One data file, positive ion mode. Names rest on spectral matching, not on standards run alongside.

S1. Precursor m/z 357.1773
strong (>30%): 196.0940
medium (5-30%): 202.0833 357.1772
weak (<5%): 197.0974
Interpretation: Ion C18H26N2NaO4+, likely [M+Na]+ of C18H26N2O4; structure open. (p = 1.00). tR 4.4 min.
Assigned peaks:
357.1772 = C18H26N2NaO4+ (precursor)
202.0833 = C10H13NNaO2+
196.0940 = C8H15NNaO3+
Possible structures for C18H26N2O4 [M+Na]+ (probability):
28% Simplicilliumtide H, CCC(C)C(NC(C)=O)C(=O)N(C)C(Cc1ccccc1)C(=O)O
10% CC(=O)NC(CC(C)C)C(=O)N(C)C(Cc1ccccc1)C(=O)O (in silico)
6% CC(NC(=O)C(C)(C)C)C(=O)N(C)C(Cc1ccccc1)C(=O)O
56% none of these

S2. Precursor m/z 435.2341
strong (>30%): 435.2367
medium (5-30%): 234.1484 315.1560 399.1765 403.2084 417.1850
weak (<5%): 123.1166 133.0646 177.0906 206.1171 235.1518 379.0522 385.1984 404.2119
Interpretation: Ion C22H36NaO7+, likely [M+Na]+ of C22H36O7; structure open. (p = 0.96). tR 4.3 min.
Assigned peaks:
435.2367 = C22H36NaO7+ (precursor)
403.2084 = C21H32NaO6+
315.1560 = C17H24NaO4+
177.0906 = C11H13O2+
133.0646 = C9H9O+
123.1166 = C9H15+

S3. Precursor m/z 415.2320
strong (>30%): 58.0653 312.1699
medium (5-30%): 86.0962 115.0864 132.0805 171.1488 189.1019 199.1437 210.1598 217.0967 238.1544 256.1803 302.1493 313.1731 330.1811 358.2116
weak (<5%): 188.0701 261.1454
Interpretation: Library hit: Tentoxin; C22H30N4O4; [M+H]+; CC(C)CC1NC(=O)C(C)N(C)C(=O)CNC(=O)C(=Cc2ccccc2)N(C)C1=O. Regioisomers cannot be ruled out by MS2. tR 4.3 min.
Assigned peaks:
358.2116 = C20H28N3O3+
330.1811 = C18H24N3O3+
312.1699 = C18H22N3O2+
302.1493 = C16H20N3O3+
256.1803 = C16H22N3+
238.1544 = C12H20N3O2+
217.0967 = C12H13N2O2+
210.1598 = C11H20N3O+
199.1437 = C10H19N2O2+
189.1019 = C11H13N2O+
188.0701 = C11H10NO2+
171.1488 = C9H19N2O+
132.0805 = C9H10N+
115.0864 = C5H11N2O+
86.0962 = C5H12N+
58.0653 = C3H8N+

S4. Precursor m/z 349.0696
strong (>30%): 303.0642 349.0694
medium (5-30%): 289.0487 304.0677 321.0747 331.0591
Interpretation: Ion C20H13O6+, likely [M+H]+ of C20H12O6; structure open. (p = 0.86). tR 4.4 min.
Assigned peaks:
349.0694 = C20H13O6+ (precursor)
331.0591 = C20H11O5+
321.0747 = C19H13O5+
303.0642 = C19H11O4+
Possible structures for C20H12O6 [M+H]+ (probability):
18% O=c1ccc2c3c4c(c(O)cc3c3ccc(O)c1c3-2)C(O)C1OC1C=4O
4% Daldinone B, O=C1C(O)c2c(O)cc3c(c2C2OC12)-c1ccc(O)c2c(O)ccc-3c12
4% Altertoxin III, O=C1c2c(O)ccc3c2C(c2ccc(O)c4c2C3C2OC2C4=O)C2OC12
4% O=C1c2c(O)ccc3c2C(C2OC12)C1c2c-3ccc(O)c2C(=O)C2OC21 (in silico)
70% none of these

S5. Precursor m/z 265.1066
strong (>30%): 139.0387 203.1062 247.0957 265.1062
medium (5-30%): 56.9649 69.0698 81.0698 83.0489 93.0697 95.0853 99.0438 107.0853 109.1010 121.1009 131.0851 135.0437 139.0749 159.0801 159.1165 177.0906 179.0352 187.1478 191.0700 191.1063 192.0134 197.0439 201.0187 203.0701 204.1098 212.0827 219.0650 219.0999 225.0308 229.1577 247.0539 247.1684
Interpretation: Ion formula C14H17O5+; adduct and structure open. (p = 1.00). tR 4.3 min.
Assigned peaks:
265.1062 = C14H17O5+ (precursor)
247.0957 = C14H15O4+
219.0650 = C12H11O4+
212.0827 = C14H12O2+•
203.1062 = C13H15O2+
203.0701 = C12H11O3+
197.0439 = C9H9O5+
191.1063 = C12H15O2+
191.0700 = C11H11O3+
177.0906 = C11H13O2+
159.1165 = C12H15+
159.0801 = C11H11O+
139.0749 = C8H11O2+
139.0387 = C7H7O3+
135.0437 = C8H7O2+
131.0851 = C10H11+
121.1009 = C9H13+
109.1010 = C8H13+
107.0853 = C8H11+
99.0438 = C5H7O2+
95.0853 = C7H11+
93.0697 = C7H9+
83.0489 = C5H7O+
81.0698 = C6H9+
69.0698 = C5H9+

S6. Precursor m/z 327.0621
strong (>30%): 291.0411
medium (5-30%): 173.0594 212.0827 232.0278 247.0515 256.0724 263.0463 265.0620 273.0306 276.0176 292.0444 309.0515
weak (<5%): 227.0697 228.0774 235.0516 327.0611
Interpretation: Ion C15H16ClO6+, likely [M+H]+ of C15H15ClO6; structure open. (p = 0.98). tR 4.3 min.
Assigned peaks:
327.0611 = C15H16ClO6+ (precursor)
309.0515 = C15H14ClO5+
291.0411 = C15H12ClO4+
273.0306 = C15H10ClO3+
265.0620 = C14H14ClO3+
263.0463 = C14H12ClO3+
256.0724 = C15H12O4+•
247.0515 = C14H12ClO2+
235.0516 = C13H12ClO2+
227.0697 = C14H11O3+
173.0594 = C11H9O2+

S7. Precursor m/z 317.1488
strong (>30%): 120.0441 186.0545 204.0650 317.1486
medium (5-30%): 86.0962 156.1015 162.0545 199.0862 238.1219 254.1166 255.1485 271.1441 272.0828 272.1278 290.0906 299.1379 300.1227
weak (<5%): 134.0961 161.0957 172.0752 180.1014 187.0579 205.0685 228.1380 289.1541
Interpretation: Ion C17H21N2O4+, likely [M+H]+ of C17H20N2O4; structure open. (p = 0.80). tR 4.3 min.
Assigned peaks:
317.1486 = C17H21N2O4+ (precursor)
300.1227 = C17H18NO4+
299.1379 = C17H19N2O3+
289.1541 = C16H21N2O3+
272.1278 = C16H18NO3+
271.1441 = C16H19N2O2+
255.1485 = C16H19N2O+
254.1166 = C16H16NO2+
238.1219 = C16H16NO+
228.1380 = C15H18NO+
204.0650 = C11H10NO3+
199.0862 = C12H11N2O+
186.0545 = C11H8NO2+
180.1014 = C10H14NO2+
172.0752 = C11H10NO+
162.0545 = C9H8NO2+
161.0957 = C11H13O+
156.1015 = C8H14NO2+
134.0961 = C9H12N+
120.0441 = C7H6NO+
86.0962 = C5H12N+

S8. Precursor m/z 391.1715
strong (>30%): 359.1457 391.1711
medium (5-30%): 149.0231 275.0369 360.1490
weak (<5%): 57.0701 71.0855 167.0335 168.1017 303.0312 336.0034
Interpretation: Ion C19H28NaO7+, likely [M+Na]+ of C19H28O7; structure open. (p = 0.97). tR 4.3 min.
Assigned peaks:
391.1711 = C19H28NaO7+ (precursor)
359.1457 = C18H24NaO6+
167.0335 = C8H7O4+
149.0231 = C8H5O3+
71.0855 = C5H11+
57.0701 = C4H9+

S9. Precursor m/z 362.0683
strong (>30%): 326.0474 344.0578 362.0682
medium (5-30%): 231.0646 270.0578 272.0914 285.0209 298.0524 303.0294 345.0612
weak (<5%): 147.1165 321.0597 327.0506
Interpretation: Ion formula C17H16NO6S+; adduct and structure open. (p = 0.95). tR 4.3 min.
Assigned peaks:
362.0682 = C17H16NO6S+ (precursor)
344.0578 = C17H14NO5S+
326.0474 = C17H12NO4S+
298.0524 = C16H12NO3S+
285.0209 = C15H9O4S+
272.0914 = C15H14NO4+
270.0578 = C15H12NO2S+
231.0646 = C13H11O4+

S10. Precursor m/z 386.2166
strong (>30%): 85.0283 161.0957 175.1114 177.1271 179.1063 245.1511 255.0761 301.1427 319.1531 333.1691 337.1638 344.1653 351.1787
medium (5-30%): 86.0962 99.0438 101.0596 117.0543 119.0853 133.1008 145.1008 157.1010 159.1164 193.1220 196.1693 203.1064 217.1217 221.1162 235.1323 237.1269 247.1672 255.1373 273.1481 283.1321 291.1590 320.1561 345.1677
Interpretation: Ion C19H32NO7+, likely [M+NH4]+ of C19H28O7; structure open. (p = 0.95). tR 4.3 min.
Assigned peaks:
351.1787 = C19H27O6+
337.1638 = C18H25O6+
333.1691 = C19H25O5+
319.1531 = C18H23O5+
301.1427 = C18H21O4+
291.1590 = C17H23O4+
283.1321 = C18H19O3+
273.1481 = C17H21O3+
255.1373 = C17H19O2+
237.1269 = C17H17O+
235.1323 = C14H19O3+
221.1162 = C13H17O3+
203.1064 = C13H15O2+
196.1693 = C12H22NO+
193.1220 = C12H17O2+
179.1063 = C11H15O2+
177.1271 = C12H17O+
175.1114 = C12H15O+
161.0957 = C11H13O+
159.1164 = C12H15+
157.1010 = C12H13+
145.1008 = C11H13+
133.1008 = C10H13+
119.0853 = C9H11+
117.0543 = C5H9O3+
101.0596 = C5H9O2+
99.0438 = C5H7O2+
85.0283 = C4H5O2+

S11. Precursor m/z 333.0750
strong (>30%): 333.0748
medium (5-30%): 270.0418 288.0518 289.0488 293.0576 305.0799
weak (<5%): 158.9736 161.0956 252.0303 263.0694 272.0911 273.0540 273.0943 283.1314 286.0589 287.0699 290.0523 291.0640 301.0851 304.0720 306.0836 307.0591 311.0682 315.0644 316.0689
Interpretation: Ion formula C20H13O5+; adduct and structure open. (p = 0.99). tR 4.4 min.
Assigned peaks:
333.0748 = C20H13O5+ (precursor)
315.0644 = C20H11O4+
307.0591 = C18H11O5+
305.0799 = C19H13O4+
304.0720 = C19H12O4+•
291.0640 = C18H11O4+
287.0699 = C19H11O3+
263.0694 = C17H11O3+
Possible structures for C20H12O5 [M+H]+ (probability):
22% O=C1CCC(O)=c2c1c(O)cc1c3ccc(O)c4c3-c(ccc4=O)c21
20% 1,4,9-trihydroxy-1,2-dihydroperylene-3,10-dione, O=c1ccc2c3c(c4ccc(O)c5c(=O)ccc2c45)C(O)CC(O)=c13
7% Halenaquinone, CC12CCC(=O)c3coc(c31)C(=O)c1cc3c(cc12)C(=O)C=CC3=O
51% none of these

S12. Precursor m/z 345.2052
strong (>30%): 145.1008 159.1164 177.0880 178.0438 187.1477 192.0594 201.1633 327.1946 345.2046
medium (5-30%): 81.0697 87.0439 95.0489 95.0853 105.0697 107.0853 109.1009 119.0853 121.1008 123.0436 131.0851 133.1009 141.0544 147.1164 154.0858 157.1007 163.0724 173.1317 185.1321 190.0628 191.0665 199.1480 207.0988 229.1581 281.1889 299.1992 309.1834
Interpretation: Ion formula C21H29O4+; adduct and structure open. (p = 0.94). tR 4.3 min.
Assigned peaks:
345.2046 = C21H29O4+ (precursor)
327.1946 = C21H27O3+
309.1834 = C21H25O2+
299.1992 = C20H27O2+
281.1889 = C20H25O+
229.1581 = C16H21O+
201.1633 = C15H21+
199.1480 = C15H19+
190.0628 = C11H10O3+•
187.1477 = C14H19+
185.1321 = C14H17+
173.1317 = C13H17+
159.1164 = C12H15+
157.1007 = C12H13+
147.1164 = C11H15+
145.1008 = C11H13+
141.0544 = C7H9O3+
133.1009 = C10H13+
131.0851 = C10H11+
123.0436 = C7H7O2+
121.1008 = C9H13+
119.0853 = C9H11+
109.1009 = C8H13+
107.0853 = C8H11+
105.0697 = C8H9+
95.0853 = C7H11+
95.0489 = C6H7O+
87.0439 = C4H7O2+
81.0697 = C6H9+

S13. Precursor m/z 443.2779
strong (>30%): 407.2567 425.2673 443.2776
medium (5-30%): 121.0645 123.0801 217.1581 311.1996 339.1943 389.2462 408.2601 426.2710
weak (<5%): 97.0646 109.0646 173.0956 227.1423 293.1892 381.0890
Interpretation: Ion formula C27H39O5+; adduct and structure open. (p = 1.00). tR 4.3 min.
Assigned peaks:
443.2776 = C27H39O5+ (precursor)
425.2673 = C27H37O4+
407.2567 = C27H35O3+
389.2462 = C27H33O2+
339.1943 = C22H27O3+
311.1996 = C21H27O2+
293.1892 = C21H25O+
227.1423 = C16H19O+
217.1581 = C15H21O+
173.0956 = C12H13O+
123.0801 = C8H11O+
121.0645 = C8H9O+
109.0646 = C7H9O+
97.0646 = C6H9O+

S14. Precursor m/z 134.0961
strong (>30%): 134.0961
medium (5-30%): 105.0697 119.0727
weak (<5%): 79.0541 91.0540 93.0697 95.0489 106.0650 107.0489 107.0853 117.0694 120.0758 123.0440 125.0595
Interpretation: Ion formula C9H12N+; adduct and structure open. Possibly formed in the source. (p = 1.00). tR 4.4 min.
Assigned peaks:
134.0961 = C9H12N+ (precursor)
119.0727 = C8H9N+•
117.0694 = C9H9+
107.0853 = C8H11+
106.0650 = C7H8N+
105.0697 = C8H9+
93.0697 = C7H9+
91.0540 = C7H7+
79.0541 = C6H7+

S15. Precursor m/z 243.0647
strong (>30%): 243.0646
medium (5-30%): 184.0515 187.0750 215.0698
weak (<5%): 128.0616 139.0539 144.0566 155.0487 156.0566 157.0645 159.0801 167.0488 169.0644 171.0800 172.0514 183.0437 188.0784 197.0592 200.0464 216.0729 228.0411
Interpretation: Ion formula C14H11O4+; adduct and structure open. (p = 1.00). tR 4.3 min.
Assigned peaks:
243.0646 = C14H11O4+ (precursor)
215.0698 = C13H11O3+
200.0464 = C12H8O3+•
197.0592 = C13H9O2+
187.0750 = C12H11O2+
184.0515 = C12H8O2+•
183.0437 = C12H7O2+
171.0800 = C12H11O+
169.0644 = C12H9O+
167.0488 = C12H7O+
159.0801 = C11H11O+
157.0645 = C11H9O+
155.0487 = C11H7O+
139.0539 = C11H7+

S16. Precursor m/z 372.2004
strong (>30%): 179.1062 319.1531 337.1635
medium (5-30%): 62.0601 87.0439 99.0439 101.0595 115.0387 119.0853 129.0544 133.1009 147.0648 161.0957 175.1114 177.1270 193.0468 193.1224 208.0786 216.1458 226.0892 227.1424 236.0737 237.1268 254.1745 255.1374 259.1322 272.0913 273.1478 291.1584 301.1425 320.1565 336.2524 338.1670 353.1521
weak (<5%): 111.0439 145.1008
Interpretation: Ion C18H30NO7+, likely [M+NH4]+ of C18H26O7; structure open. (p = 0.99). tR 4.4 min.
Assigned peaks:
337.1635 = C18H25O6+
319.1531 = C18H23O5+
301.1425 = C18H21O4+
291.1584 = C17H23O4+
273.1478 = C17H21O3+
259.1322 = C16H19O3+
255.1374 = C17H19O2+
254.1745 = C14H24NO3+
237.1268 = C17H17O+
227.1424 = C16H19O+
193.1224 = C12H17O2+
179.1062 = C11H15O2+
177.1270 = C12H17O+
175.1114 = C12H15O+
161.0957 = C11H13O+
147.0648 = C6H11O4+
145.1008 = C11H13+
133.1009 = C10H13+
129.0544 = C6H9O3+
119.0853 = C9H11+
115.0387 = C5H7O3+
111.0439 = C6H7O2+
101.0595 = C5H9O2+
99.0439 = C5H7O2+
87.0439 = C4H7O2+

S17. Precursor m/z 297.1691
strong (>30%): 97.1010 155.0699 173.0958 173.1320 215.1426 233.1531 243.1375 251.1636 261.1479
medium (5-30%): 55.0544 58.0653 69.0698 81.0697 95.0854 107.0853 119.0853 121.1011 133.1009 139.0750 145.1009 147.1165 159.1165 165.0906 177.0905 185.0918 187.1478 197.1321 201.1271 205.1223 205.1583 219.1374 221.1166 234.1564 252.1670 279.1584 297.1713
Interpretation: Ion formula C16H25O5+; adduct and structure open. (p = 0.99). tR 4.3 min.
Assigned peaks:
297.1713 = C16H25O5+ (precursor)
279.1584 = C16H23O4+
261.1479 = C16H21O3+
251.1636 = C15H23O3+
243.1375 = C16H19O2+
233.1531 = C15H21O2+
221.1166 = C13H17O3+
219.1374 = C14H19O2+
215.1426 = C15H19O+
205.1583 = C14H21O+
205.1223 = C13H17O2+
201.1271 = C14H17O+
197.1321 = C15H17+
187.1478 = C14H19+
177.0905 = C11H13O2+
173.1320 = C13H17+
165.0906 = C10H13O2+
159.1165 = C12H15+
155.0699 = C8H11O3+
147.1165 = C11H15+
145.1009 = C11H13+
139.0750 = C8H11O2+
133.1009 = C10H13+
121.1011 = C9H13+
119.0853 = C9H11+
107.0853 = C8H11+
97.1010 = C7H13+
95.0854 = C7H11+
81.0697 = C6H9+
69.0698 = C5H9+
55.0544 = C4H7+

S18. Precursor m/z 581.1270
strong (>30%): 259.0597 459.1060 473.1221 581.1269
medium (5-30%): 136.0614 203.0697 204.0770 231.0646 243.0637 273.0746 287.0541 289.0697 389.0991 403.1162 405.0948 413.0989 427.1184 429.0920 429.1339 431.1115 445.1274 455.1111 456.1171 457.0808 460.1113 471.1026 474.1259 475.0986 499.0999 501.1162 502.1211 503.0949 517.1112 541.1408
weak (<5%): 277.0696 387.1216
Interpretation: Ion C29H25O13+, likely [M+H]+ of C29H24O13; structure open. (p = 0.91). tR 4.4 min.
Assigned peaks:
581.1269 = C29H25O13+ (precursor)
517.1112 = C28H21O10+
503.0949 = C27H19O10+
501.1162 = C28H21O9+
499.0999 = C28H19O9+
473.1221 = C27H21O8+
459.1060 = C26H19O8+
455.1111 = C27H19O7+
445.1274 = C26H21O7+
431.1115 = C25H19O7+
429.1339 = C26H21O6+
405.0948 = C23H17O7+
403.1162 = C24H19O6+
387.1216 = C24H19O5+
289.0697 = C15H13O6+
287.0541 = C15H11O6+
277.0696 = C14H13O6+
273.0746 = C15H13O5+
259.0597 = C14H11O5+
243.0637 = C14H11O4+
231.0646 = C13H11O4+
204.0770 = C12H12O3+•
203.0697 = C12H11O3+

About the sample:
Source: Alternaria
Instrument: Q Exactive
Sample: method: C18 reverse phase, positive ESI, Q Exactive; material: fungal culture extract; extract: ethyl acetate; time: 3 weeks
Data set: Chemical and Genetic Fungal Diversity
